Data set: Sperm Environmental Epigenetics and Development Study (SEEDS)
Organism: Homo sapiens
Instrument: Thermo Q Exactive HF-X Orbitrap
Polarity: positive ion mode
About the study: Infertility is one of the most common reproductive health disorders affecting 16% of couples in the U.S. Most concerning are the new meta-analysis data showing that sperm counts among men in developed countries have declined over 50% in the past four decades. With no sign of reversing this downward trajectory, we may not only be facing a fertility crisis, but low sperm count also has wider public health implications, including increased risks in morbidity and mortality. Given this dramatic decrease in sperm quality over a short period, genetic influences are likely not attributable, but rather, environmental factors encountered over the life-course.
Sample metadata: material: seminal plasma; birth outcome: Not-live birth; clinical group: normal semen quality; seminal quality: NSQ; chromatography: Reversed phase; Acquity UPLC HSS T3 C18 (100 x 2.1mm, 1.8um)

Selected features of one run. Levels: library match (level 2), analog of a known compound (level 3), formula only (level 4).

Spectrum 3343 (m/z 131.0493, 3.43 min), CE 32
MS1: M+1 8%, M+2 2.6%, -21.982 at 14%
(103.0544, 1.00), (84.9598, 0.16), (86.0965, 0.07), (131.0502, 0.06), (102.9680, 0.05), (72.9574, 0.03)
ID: Ion formula C9H7O+; adduct and structure open.
Chance of each structure for C9H8O2 [M+H-H2O]+: Cinnamic acid, O=C(O)C=Cc1ccccc1: 30% | not listed: 70%
Annotated peaks: m/z 103.0544 C8H7+ loss of CO | m/z 131.0502 C9H7O+ precursor

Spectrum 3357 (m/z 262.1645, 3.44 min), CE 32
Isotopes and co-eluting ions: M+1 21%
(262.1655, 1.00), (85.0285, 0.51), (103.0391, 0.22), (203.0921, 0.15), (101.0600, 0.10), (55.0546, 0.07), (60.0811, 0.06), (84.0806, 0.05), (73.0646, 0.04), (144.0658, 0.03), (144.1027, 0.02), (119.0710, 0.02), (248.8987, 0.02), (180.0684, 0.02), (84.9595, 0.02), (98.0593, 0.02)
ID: acylcarnitine; CAR 5:0;O; C12H23NO5; [M+H]+. Only the carbons, unsaturation and extra oxygens of the chain are known.
Annotated peaks: m/z 55.0546 C4H7+ | m/z 60.0811 C3H10N+ | m/z 73.0646 C4H9O+ loss of C8H15NO4 | m/z 84.0806 C5H10N+ loss of C7H14O5 | m/z 85.0285 C4H5O2+ loss of C8H19NO3 | m/z 101.0600 C5H9O2+ loss of C7H15NO3 | m/z 103.0391 C4H7O3+ loss of C8H17NO2 | m/z 119.0710 C5H11O3+ loss of C7H13NO2 | m/z 144.0658 C6H10NO3+ loss of C6H14O2 | m/z 144.1027 C7H14NO2+ loss of C5H10O3 | m/z 203.0921 C9H15O5+ loss of C3H9N | m/z 262.1655 C12H24NO5+ precursor

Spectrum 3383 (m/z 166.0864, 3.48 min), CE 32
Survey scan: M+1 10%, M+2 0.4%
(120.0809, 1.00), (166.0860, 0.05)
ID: Level 2: Phenylalanine | C9H11NO2 | [M+H]+ | NC(Cc1ccccc1)C(=O)O. Class: Organic acids and derivatives / Carboxylic acids and derivatives.
Annotated peaks: m/z 120.0809 C8H10N+ loss of CH2O2 | m/z 166.0860 C9H12NO2+ precursor

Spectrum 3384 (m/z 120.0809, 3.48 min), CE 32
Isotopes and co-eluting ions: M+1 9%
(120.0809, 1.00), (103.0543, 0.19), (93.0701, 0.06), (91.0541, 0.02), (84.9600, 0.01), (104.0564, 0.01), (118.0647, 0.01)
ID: Ion formula C8H10N+; adduct and structure open. May be an in-source fragment.
Annotated peaks: m/z 91.0541 C7H7+ loss of CH3N | m/z 93.0701 C7H9+ loss of HCN | m/z 103.0543 C8H7+ loss of NH3 | m/z 120.0809 C8H10N+ precursor

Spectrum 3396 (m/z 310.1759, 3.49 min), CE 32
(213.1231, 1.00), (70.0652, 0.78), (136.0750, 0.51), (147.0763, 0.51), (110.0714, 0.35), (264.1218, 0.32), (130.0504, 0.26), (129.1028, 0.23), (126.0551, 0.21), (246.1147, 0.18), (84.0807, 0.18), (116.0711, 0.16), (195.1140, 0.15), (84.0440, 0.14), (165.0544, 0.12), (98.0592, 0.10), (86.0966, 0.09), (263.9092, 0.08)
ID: Ion formula C15H24N3O4+; adduct and structure open. Class: Polypeptides.
Annotated peaks: m/z 70.0652 C4H8N+ | m/z 84.0440 C4H6NO+ | m/z 84.0807 C5H10N+ | m/z 86.0966 C5H12N+ | m/z 98.0592 C5H8NO+ | m/z 110.0714 C5H8N3+ | m/z 116.0711 C5H10NO2+ loss of C10H14N2O2 | m/z 126.0551 C6H8NO2+ loss of C9H16N2O2 | m/z 129.1028 C6H13N2O+ loss of C9H11NO3 | m/z 130.0504 C5H8NO3+ loss of C10H16N2O | m/z 136.0750 C8H10NO+ loss of C7H14N2O3 | m/z 147.0763 C5H11N2O3+ loss of C10H13NO | m/z 165.0544 C9H9O3+ loss of C6H15N3O | m/z 195.1140 C10H15N2O2+ loss of C5H9NO2 | m/z 213.1231 C10H17N2O3+ loss of C5H7NO

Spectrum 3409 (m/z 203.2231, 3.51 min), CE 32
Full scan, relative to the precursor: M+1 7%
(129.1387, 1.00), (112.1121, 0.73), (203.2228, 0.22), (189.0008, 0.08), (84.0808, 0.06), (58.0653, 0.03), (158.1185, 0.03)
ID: [M+H]+, C10H26N4, NCCCNCCCCNCCCN, Spermine [level 2]. Belongs to Organonitrogen compounds.
Annotated peaks: m/z 58.0653 C3H8N+ loss of C7H19N3 | m/z 84.0808 C5H10N+ loss of C5H17N3 | m/z 129.1387 C7H17N2+ (piece *CCCCNCCCN) | m/z 203.2228 C10H27N4+ precursor

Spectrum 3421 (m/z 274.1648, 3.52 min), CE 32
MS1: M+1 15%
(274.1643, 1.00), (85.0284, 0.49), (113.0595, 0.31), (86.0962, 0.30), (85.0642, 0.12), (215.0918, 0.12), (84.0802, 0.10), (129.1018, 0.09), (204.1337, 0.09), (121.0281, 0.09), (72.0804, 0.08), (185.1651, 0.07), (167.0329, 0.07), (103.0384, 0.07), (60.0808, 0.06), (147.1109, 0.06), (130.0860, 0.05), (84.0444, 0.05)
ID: Level 3: CAR 6:1;O | C13H23NO5 | [M+H]+.
Annotated peaks: m/z 60.0808 C3H10N+ | m/z 72.0804 C4H10N+ | m/z 84.0444 C4H6NO+ loss of C9H18O4 | m/z 84.0802 C5H10N+ loss of C8H14O5 | m/z 85.0284 C4H5O2+ loss of C9H19NO3 | m/z 85.0642 C5H9O+ loss of C8H15NO4 | m/z 86.0962 C5H12N+ loss of C8H12O5 | m/z 103.0384 C4H7O3+ loss of C9H17NO2 | m/z 113.0595 C6H9O2+ loss of C7H15NO3 | m/z 121.0281 C7H5O2+ loss of C6H19NO3 | m/z 130.0860 C6H12NO2+ loss of C7H12O3 | m/z 215.0918 C10H15O5+ loss of C3H9N | m/z 274.1643 C13H24NO5+ precursor

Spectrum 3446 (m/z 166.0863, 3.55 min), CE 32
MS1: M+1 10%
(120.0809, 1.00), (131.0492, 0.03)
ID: Neutral formula C9H11NO2 ([M+H]+); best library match Phenylalanine, SMILES NC(Cc1ccccc1)C(=O)O. Compound class: Carboxylic acids and derivatives.
Annotated peaks: m/z 120.0809 C8H10N+ loss of CH2O2 | m/z 131.0492 C9H7O+ loss of H2O + NH3

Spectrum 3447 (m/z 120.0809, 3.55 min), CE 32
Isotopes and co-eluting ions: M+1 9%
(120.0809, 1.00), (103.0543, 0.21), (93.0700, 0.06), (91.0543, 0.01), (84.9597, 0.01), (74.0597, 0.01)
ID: Ion formula C8H10N+; adduct and structure open. May be an in-source fragment.
Annotated peaks: m/z 91.0543 C7H7+ loss of CH3N | m/z 93.0700 C7H9+ loss of HCN | m/z 103.0543 C8H7+ loss of NH3 | m/z 120.0809 C8H10N+ precursor

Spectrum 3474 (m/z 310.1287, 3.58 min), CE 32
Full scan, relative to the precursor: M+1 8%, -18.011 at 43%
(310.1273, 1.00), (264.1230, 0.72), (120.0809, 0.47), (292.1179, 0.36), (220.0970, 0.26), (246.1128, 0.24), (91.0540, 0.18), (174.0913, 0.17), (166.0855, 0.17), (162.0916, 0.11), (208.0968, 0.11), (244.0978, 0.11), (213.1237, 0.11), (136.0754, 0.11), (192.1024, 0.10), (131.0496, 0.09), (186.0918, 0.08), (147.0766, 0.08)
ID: Ion formula C15H20NO6+; adduct and structure open. Class: Carboxylic acids and derivatives.
Annotated peaks: m/z 91.0540 C7H7+ | m/z 120.0809 C8H10N+ loss of C7H10O6 | m/z 131.0496 C9H7O+ loss of C6H13NO5 | m/z 136.0754 C8H10NO+ loss of C7H10O5 | m/z 162.0916 C10H12NO+ loss of C5H8O5 | m/z 166.0855 C9H12NO2+ loss of C6H8O4 | m/z 174.0913 C11H12NO+ loss of C4H8O5 | m/z 186.0918 C12H12NO+ loss of C3H8O5 | m/z 192.1024 C11H14NO2+ loss of C4H6O4 | m/z 208.0968 C11H14NO3+ loss of C4H6O3 | m/z 220.0970 C12H14NO3+ loss of C3H6O3 | m/z 244.0978 C14H14NO3+ loss of CH6O3 | m/z 246.1128 C14H16NO3+ loss of CH2O2 + H2O | m/z 264.1230 C14H18NO4+ loss of CH2O2 | m/z 292.1179 C15H18NO5+ loss of H2O | m/z 310.1273 C15H20NO6+ precursor

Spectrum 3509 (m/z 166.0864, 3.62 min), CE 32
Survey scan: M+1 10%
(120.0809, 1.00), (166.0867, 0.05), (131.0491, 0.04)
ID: C9H11NO2, seen as [M+H]+. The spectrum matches Phenylalanine, O=C(O)C(N)Cc1ccccc1 (MSI level 2). Regioisomers cannot be ruled out by MS2. Compound class: Organic acids and derivatives / Carboxylic acids and derivatives. May be an in-source fragment of 3474.
Annotated peaks: m/z 120.0809 C8H10N+ loss of CH2O2 | m/z 131.0491 C9H7O+ loss of H2O + NH3 | m/z 166.0867 C9H12NO2+ precursor

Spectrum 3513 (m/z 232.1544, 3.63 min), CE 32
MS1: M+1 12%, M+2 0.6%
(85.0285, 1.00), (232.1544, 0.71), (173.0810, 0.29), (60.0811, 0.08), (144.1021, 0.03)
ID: [M]+ of CAR 4:0, C11H22NO4; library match, given at the level the spectrum supports. Class: acylcarnitine.
Annotated peaks: m/z 60.0811 C3H10N+ loss of C8H12O4 | m/z 85.0285 C4H5O2+ loss of C7H17NO2 | m/z 144.1021 C7H14NO2+ loss of C4H8O2 | m/z 173.0810 C8H13O4+ loss of C3H9N | m/z 232.1544 C11H22NO4+ precursor

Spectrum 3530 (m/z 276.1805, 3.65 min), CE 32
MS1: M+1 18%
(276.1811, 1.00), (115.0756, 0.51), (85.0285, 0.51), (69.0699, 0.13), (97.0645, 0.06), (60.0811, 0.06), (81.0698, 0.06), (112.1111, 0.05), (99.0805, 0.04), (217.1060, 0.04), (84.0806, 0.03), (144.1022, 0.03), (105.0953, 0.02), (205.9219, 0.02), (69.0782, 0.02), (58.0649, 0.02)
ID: CAR 6:0;O, C13H25NO5, [M+H]+; acylcarnitine by its class-specific fragments.
Annotated peaks: m/z 60.0811 C3H10N+ | m/z 69.0699 C5H9+ | m/z 81.0698 C6H9+ loss of C7H17NO5 | m/z 84.0806 C5H10N+ loss of C8H16O5 | m/z 85.0285 C4H5O2+ loss of C9H21NO3 | m/z 97.0645 C6H9O+ loss of C7H17NO4 | m/z 99.0805 C6H11O+ loss of C7H15NO4 | m/z 115.0756 C6H11O2+ loss of C7H15NO3 | m/z 144.1022 C7H14NO2+ loss of C6H12O3 | m/z 276.1811 C13H26NO5+ precursor

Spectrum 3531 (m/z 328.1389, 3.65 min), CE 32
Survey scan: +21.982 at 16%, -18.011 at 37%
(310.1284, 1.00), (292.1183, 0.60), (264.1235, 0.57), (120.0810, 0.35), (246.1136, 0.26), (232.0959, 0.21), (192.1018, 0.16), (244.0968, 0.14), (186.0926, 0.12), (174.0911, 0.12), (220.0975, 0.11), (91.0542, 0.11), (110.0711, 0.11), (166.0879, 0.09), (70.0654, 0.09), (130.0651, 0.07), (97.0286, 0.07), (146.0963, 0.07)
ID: C15H22NO7+; most likely C15H21NO7 as [M+H]+. No structure assigned. Class: Carboxylic acids and derivatives.
Chance of each structure for C15H21NO7 [M+H]+: O=CC(NC(Cc1ccccc1)C(=O)O)C(O)C(O)C(O)CO: 31% | 2-amino-4,6,7,8,9-pentahydroxy-1-phenylnonane-3,5-dione, NC(Cc1ccccc1)C(=O)C(O)C(=O)C(O)C(O)C(O)CO: 6% | NC(Cc1ccccc1)C(=O)OC(C=O)C(O)C(O)C(O)CO: 3% | not listed: 60%
Annotated peaks: m/z 70.0654 C4H8N+ | m/z 91.0542 C7H7+ | m/z 97.0286 C5H5O2+ | m/z 120.0810 C8H10N+ | m/z 130.0651 C9H8N+ loss of C6H14O7 | m/z 146.0963 C10H12N+ loss of C5H10O7 | m/z 174.0911 C11H12NO+ loss of C4H10O6 | m/z 192.1018 C11H14NO2+ loss of C4H8O5 | m/z 220.0975 C12H14NO3+ loss of C3H8O4 | m/z 244.0968 C14H14NO3+ loss of CH8O4 | m/z 246.1136 C14H16NO3+ loss of CH6O4 | m/z 264.1235 C14H18NO4+ loss of CH2O2 + H2O | m/z 292.1183 C15H18NO5+ loss of 2 H2O | m/z 310.1284 C15H20NO6+ loss of H2O

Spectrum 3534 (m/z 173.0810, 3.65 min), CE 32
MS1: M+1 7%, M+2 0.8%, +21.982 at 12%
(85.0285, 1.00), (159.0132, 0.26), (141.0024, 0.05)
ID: Ion formula C8H13O4+; adduct and structure open. May be an in-source fragment.
Annotated peaks: m/z 85.0285 C4H5O2+ loss of C4H8O2

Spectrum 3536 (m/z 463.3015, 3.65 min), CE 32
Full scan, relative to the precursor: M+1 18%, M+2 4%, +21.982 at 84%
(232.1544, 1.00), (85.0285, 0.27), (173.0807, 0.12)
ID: Ion formula C22H43N2O8+; adduct and structure open.
Annotated peaks: m/z 85.0285 C4H5O2+ | m/z 173.0807 C8H13O4+ | m/z 232.1544 C11H22NO4+

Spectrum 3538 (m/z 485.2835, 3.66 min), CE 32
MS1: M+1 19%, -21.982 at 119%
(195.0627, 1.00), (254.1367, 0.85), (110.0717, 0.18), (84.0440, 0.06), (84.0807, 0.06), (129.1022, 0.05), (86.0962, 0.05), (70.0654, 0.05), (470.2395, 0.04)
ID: Ion formula C22H42N2NaO8+; adduct and structure open. Class: Fatty Acyls.
Annotated peaks: m/z 70.0654 C4H8N+ | m/z 84.0440 C4H6NO+ | m/z 84.0807 C5H10N+ | m/z 86.0962 C5H12N+ | m/z 129.1022 C6H13N2O+ | m/z 195.0627 C8H12NaO4+ | m/z 254.1367 C11H21NNaO4+

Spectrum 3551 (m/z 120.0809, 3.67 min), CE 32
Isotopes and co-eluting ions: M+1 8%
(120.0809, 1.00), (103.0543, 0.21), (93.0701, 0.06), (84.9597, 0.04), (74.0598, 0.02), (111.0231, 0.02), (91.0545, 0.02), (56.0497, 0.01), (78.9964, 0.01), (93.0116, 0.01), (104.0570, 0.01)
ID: Ion formula C8H10N+; adduct and structure open. Class: Organonitrogen compounds. May be an in-source fragment.
Annotated peaks: m/z 56.0497 C3H6N+ loss of C5H4 | m/z 91.0545 C7H7+ loss of CH3N | m/z 93.0701 C7H9+ loss of HCN | m/z 103.0543 C8H7+ loss of NH3 | m/z 120.0809 C8H10N+ precursor

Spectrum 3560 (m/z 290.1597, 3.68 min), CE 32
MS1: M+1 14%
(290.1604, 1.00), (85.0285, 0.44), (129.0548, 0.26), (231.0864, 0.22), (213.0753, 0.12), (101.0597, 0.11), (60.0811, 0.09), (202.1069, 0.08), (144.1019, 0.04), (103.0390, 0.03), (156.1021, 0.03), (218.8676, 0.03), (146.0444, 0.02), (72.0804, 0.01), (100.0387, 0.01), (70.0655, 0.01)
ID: acylcarnitine; CAR 6:1;O2; C13H23NO6; [M+H]+.
Annotated peaks: m/z 60.0811 C3H10N+ | m/z 85.0285 C4H5O2+ | m/z 101.0597 C5H9O2+ loss of C8H15NO4 | m/z 103.0390 C4H7O3+ loss of C9H17NO3 | m/z 129.0548 C6H9O3+ loss of C7H15NO3 | m/z 144.1019 C7H14NO2+ loss of C6H10O4 | m/z 156.1021 C8H14NO2+ loss of C5H10O4 | m/z 202.1069 C9H16NO4+ loss of C4H8O2 | m/z 213.0753 C10H13O5+ loss of C3H11NO | m/z 231.0864 C10H15O6+ loss of C3H9N | m/z 290.1604 C13H24NO6+ precursor

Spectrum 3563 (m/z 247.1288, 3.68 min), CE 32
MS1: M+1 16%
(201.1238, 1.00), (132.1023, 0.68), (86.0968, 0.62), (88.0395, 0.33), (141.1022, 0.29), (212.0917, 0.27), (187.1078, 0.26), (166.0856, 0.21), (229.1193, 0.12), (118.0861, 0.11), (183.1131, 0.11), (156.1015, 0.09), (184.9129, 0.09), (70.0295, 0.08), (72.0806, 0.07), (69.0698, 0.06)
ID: [M+H]+ of C10H18N2O5. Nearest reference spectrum aspartylleucine, CC(C)CC(NC(=O)C(N)CC(=O)O)C(=O)O; the fit is partial, so an isomer is as likely. Class: Organic acids and derivatives / Carboxylic acids and derivatives.
Annotated peaks: m/z 69.0698 C5H9+ loss of C5H10N2O5 | m/z 70.0295 C3H4NO+ loss of C7H15NO4 | m/z 72.0806 C4H10N+ loss of C6H9NO5 | m/z 86.0968 C5H12N+ loss of C5H7NO5 | m/z 88.0395 C3H6NO2+ loss of C7H13NO3 | m/z 132.1023 C6H14NO2+ loss of C4H5NO3 | m/z 141.1022 C7H13N2O+ loss of C3H6O4 | m/z 156.1015 C8H14NO2+ loss of C2H5NO3 | m/z 166.0856 C9H12NO2+ loss of CH7NO3 | m/z 183.1131 C9H15N2O2+ loss of CH2O2 + H2O | m/z 187.1078 C8H15N2O3+ loss of C2H4O2 | m/z 201.1238 C9H17N2O3+ loss of CH2O2 | m/z 212.0917 C10H14NO4+ loss of H2O + NH3 | m/z 229.1193 C10H17N2O4+ loss of H2O

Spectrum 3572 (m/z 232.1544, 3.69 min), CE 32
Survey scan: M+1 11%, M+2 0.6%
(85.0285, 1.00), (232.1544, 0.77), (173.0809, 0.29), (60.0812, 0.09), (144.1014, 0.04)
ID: [M+H]+ of CAR 4:0, C11H21NO4 (rule-based lipid annotation).
Annotated peaks: m/z 60.0812 C3H10N+ loss of C8H12O4 | m/z 85.0285 C4H5O2+ loss of C7H17NO2 | m/z 173.0809 C8H13O4+ loss of C3H9N | m/z 232.1544 C11H22NO4+ precursor

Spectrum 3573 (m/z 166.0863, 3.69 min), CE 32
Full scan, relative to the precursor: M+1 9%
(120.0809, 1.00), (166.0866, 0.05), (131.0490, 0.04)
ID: C9H11NO2, seen as [M+H]+. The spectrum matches Phenylalanine, NC(Cc1ccccc1)C(=O)O (MSI level 2). Compound class: Organic acids and derivatives > Carboxylic acids and derivatives. Possibly an in-source product of 3563.
Annotated peaks: m/z 120.0809 C8H10N+ loss of CH2O2 | m/z 131.0490 C9H7O+ loss of H2O + NH3 | m/z 166.0866 C9H12NO2+ precursor

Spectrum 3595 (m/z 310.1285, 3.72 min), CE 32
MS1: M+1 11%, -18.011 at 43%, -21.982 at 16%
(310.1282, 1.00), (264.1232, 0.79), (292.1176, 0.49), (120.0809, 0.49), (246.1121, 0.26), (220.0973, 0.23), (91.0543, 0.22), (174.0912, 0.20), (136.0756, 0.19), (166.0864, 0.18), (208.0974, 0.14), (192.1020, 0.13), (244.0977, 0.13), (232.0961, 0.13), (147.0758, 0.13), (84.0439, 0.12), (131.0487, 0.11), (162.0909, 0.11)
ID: Ion formula C15H20NO6+; adduct and structure open. Class: Carboxylic acids and derivatives.
Annotated peaks: m/z 84.0439 C4H6NO+ | m/z 91.0543 C7H7+ | m/z 120.0809 C8H10N+ loss of C7H10O6 | m/z 131.0487 C9H7O+ loss of C6H13NO5 | m/z 136.0756 C8H10NO+ loss of C7H10O5 | m/z 162.0909 C10H12NO+ loss of C5H8O5 | m/z 166.0864 C9H12NO2+ loss of C6H8O4 | m/z 174.0912 C11H12NO+ loss of C4H8O5 | m/z 192.1020 C11H14NO2+ loss of C4H6O4 | m/z 208.0974 C11H14NO3+ loss of C4H6O3 | m/z 220.0973 C12H14NO3+ loss of C3H6O3 | m/z 232.0961 C13H14NO3+ loss of C2H6O3 | m/z 244.0977 C14H14NO3+ loss of CH6O3 | m/z 246.1121 C14H16NO3+ loss of CH2O2 + H2O | m/z 264.1232 C14H18NO4+ loss of CH2O2 | m/z 292.1176 C15H18NO5+ loss of H2O | m/z 310.1282 C15H20NO6+ precursor

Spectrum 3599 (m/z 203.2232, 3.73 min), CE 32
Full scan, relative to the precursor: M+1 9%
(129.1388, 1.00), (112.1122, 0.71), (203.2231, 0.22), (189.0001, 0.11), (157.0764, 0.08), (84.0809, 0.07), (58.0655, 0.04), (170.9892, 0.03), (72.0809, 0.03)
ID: Putatively Spermine (C10H26N4, [M+H]+): NCCCNCCCCNCCCN. Compound class: Organonitrogen compounds.
Annotated peaks: m/z 58.0655 C3H8N+ loss of C7H19N3 | m/z 72.0809 C4H10N+ loss of C6H17N3 | m/z 84.0809 C5H10N+ loss of C5H17N3 | m/z 129.1388 C7H17N2+ (piece *CCCCNCCCN) | m/z 203.2231 C10H27N4+ precursor

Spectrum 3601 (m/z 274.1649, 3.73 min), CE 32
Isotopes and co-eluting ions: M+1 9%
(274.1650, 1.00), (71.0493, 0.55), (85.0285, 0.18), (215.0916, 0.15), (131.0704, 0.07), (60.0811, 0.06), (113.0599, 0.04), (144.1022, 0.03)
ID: C13H24NO5+; most likely C13H23NO5 as [M+H]+. No structure assigned.
Annotated peaks: m/z 60.0811 C3H10N+ | m/z 71.0493 C4H7O+ | m/z 85.0285 C4H5O2+ loss of C9H19NO3 | m/z 113.0599 C6H9O2+ loss of C7H15NO3 | m/z 131.0704 C6H11O3+ loss of C7H13NO2 | m/z 144.1022 C7H14NO2+ loss of C6H10O3 | m/z 215.0916 C10H15O5+ loss of C3H9N | m/z 274.1650 C13H24NO5+ precursor

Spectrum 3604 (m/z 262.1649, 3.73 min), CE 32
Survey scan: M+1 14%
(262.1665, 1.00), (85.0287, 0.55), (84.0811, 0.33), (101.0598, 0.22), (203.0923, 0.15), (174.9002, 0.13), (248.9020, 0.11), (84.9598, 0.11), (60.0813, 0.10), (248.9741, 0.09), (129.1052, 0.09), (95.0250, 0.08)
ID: [M+H]+ of CAR 5:0;O, C12H23NO5 (rule-based lipid annotation).
Annotated peaks: m/z 60.0813 C3H10N+ | m/z 84.0811 C5H10N+ loss of C7H14O5 | m/z 85.0287 C4H5O2+ loss of C8H19NO3 | m/z 101.0598 C5H9O2+ loss of C7H15NO3 | m/z 203.0923 C9H15O5+ loss of C3H9N | m/z 262.1665 C12H24NO5+ precursor

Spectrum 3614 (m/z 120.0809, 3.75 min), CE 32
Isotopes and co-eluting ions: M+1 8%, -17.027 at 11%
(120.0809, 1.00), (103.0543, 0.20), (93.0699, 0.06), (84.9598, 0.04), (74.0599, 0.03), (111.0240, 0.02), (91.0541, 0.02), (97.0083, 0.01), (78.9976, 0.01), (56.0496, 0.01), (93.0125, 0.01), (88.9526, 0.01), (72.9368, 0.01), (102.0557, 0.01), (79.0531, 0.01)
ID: Ion formula C8H10N+; adduct and structure open. May be an in-source fragment.
Annotated peaks: m/z 56.0496 C3H6N+ loss of C5H4 | m/z 91.0541 C7H7+ loss of CH3N | m/z 93.0699 C7H9+ loss of HCN | m/z 103.0543 C8H7+ loss of NH3 | m/z 120.0809 C8H10N+ precursor

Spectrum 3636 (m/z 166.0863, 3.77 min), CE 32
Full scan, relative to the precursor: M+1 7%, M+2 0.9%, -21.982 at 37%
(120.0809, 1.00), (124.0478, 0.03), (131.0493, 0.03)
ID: Ion formula C9H12NO2+; adduct and structure open. Class: Carboxylic acids and derivatives.
Annotated peaks: m/z 120.0809 C8H10N+ loss of CH2O2

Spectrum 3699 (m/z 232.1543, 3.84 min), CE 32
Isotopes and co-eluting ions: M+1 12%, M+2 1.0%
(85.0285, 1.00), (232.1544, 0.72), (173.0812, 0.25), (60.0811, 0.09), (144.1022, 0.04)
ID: CAR 4:0, C11H22NO4, [M]+ (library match). Class: acylcarnitine.
Annotated peaks: m/z 60.0811 C3H10N+ loss of C8H12O4 | m/z 85.0285 C4H5O2+ loss of C7H17NO2 | m/z 144.1022 C7H14NO2+ loss of C4H8O2 | m/z 173.0812 C8H13O4+ loss of C3H9N | m/z 232.1544 C11H22NO4+ precursor
